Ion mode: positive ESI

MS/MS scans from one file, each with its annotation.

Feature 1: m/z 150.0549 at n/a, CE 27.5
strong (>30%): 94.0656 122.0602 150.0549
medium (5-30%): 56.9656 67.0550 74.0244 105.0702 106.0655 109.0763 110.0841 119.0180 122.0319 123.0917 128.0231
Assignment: Ion formula C8H8NO2+; adduct and structure open. Confidence 1.00.
Assigned peaks: m/z 67.0550 C5H7+ (C3HNO2 lost) | m/z 74.0244 C2H4NO2+ (C6H4 lost) | m/z 94.0656 C6H8N+ (C2O2 lost) | m/z 106.0655 C7H8N+ (CO2 lost) | m/z 122.0602 C7H8NO+ (CO lost) | m/z 150.0549 C8H8NO2+ precursor

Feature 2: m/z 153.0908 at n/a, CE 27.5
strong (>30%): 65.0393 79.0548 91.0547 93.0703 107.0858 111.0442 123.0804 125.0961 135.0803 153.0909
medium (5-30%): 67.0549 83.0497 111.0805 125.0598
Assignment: Ion formula C9H13O2+; adduct and structure open. Confidence 1.00.
Assigned peaks: m/z 65.0393 C5H5+ (C4H8O2 lost) | m/z 67.0549 C5H7+ (C4H6O2 lost) | m/z 79.0548 C6H7+ (C3H6O2 lost) | m/z 83.0497 C5H7O+ (C4H6O lost) | m/z 91.0547 C7H7+ (C2H6O2 lost) | m/z 93.0703 C7H9+ (C2H4O2 lost) | m/z 107.0858 C8H11+ (CH2O2 lost) | m/z 111.0442 C6H7O2+ (C3H6 lost) | m/z 111.0805 C7H11O+ (C2H2O lost) | m/z 123.0804 C8H11O+ (CH2O lost) | m/z 125.0598 C7H9O2+ (C2H4 lost) | m/z 125.0961 C8H13O+ (CO lost) | m/z 135.0803 C9H11O+ (H2O lost) | m/z 153.0909 C9H13O2+ precursor

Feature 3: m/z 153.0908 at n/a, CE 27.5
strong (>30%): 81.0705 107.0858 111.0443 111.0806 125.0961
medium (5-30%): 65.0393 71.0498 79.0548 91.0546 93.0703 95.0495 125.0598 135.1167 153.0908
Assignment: Ion formula C9H13O2+; adduct and structure open. Confidence 1.00.
Assigned peaks: m/z 65.0393 C5H5+ (C4H8O2 lost) | m/z 71.0498 C4H7O+ (C5H6O lost) | m/z 79.0548 C6H7+ (C3H6O2 lost) | m/z 81.0705 C6H9+ (C3H4O2 lost) | m/z 91.0546 C7H7+ (C2H6O2 lost) | m/z 93.0703 C7H9+ (C2H4O2 lost) | m/z 95.0495 C6H7O+ (C3H6O lost) | m/z 107.0858 C8H11+ (CH2O2 lost) | m/z 111.0443 C6H7O2+ (C3H6 lost) | m/z 111.0806 C7H11O+ (C2H2O lost) | m/z 125.0598 C7H9O2+ (C2H4 lost) | m/z 125.0961 C8H13O+ (CO lost) | m/z 153.0908 C9H13O2+ precursor

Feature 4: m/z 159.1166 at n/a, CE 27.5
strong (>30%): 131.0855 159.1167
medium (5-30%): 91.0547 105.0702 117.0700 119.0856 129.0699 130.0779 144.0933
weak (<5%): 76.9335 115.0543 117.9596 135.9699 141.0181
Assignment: Ion formula C12H15+; adduct and structure open. Confidence 1.00.
Assigned peaks: m/z 91.0547 C7H7+ (C5H8 lost) | m/z 105.0702 C8H9+ (C4H6 lost) | m/z 115.0543 C9H7+ (C3H8 lost) | m/z 117.0700 C9H9+ (C3H6 lost) | m/z 119.0856 C9H11+ (C3H4 lost) | m/z 129.0699 C10H9+ (C2H6 lost) | m/z 130.0779 C10H10+• | m/z 131.0855 C10H11+ (C2H4 lost) | m/z 144.0933 C11H12+• | m/z 159.1167 C12H15+ precursor

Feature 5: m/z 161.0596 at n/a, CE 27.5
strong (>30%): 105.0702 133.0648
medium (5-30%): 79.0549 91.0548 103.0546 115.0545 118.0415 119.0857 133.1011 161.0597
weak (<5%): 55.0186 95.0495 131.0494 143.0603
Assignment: Ion formula C10H9O2+; adduct and structure open. Confidence 1.00.
Assigned peaks: m/z 55.0186 C3H3O+ | m/z 79.0549 C6H7+ (C4H2O2 lost) | m/z 91.0548 C7H7+ (C3H2O2 lost) | m/z 95.0495 C6H7O+ (C4H2O lost) | m/z 103.0546 C8H7+ (C2H2O2 lost) | m/z 105.0702 C8H9+ (C2O2 lost) | m/z 115.0545 C9H7+ (CH2O2 lost) | m/z 118.0415 C8H6O+• | m/z 131.0494 C9H7O+ (CH2O lost) | m/z 133.0648 C9H9O+ (CO lost) | m/z 161.0597 C10H9O2+ precursor
Chance of each structure for C10H8O2 [M+H]+: Viburtinal, Cc1cocc2c(C=O)ccc1-2: 0.09 | 3-methyl-1-benzofuran-7-carbaldehyde, Cc1coc2c(C=O)cccc12: 0.04 | something else: 0.87
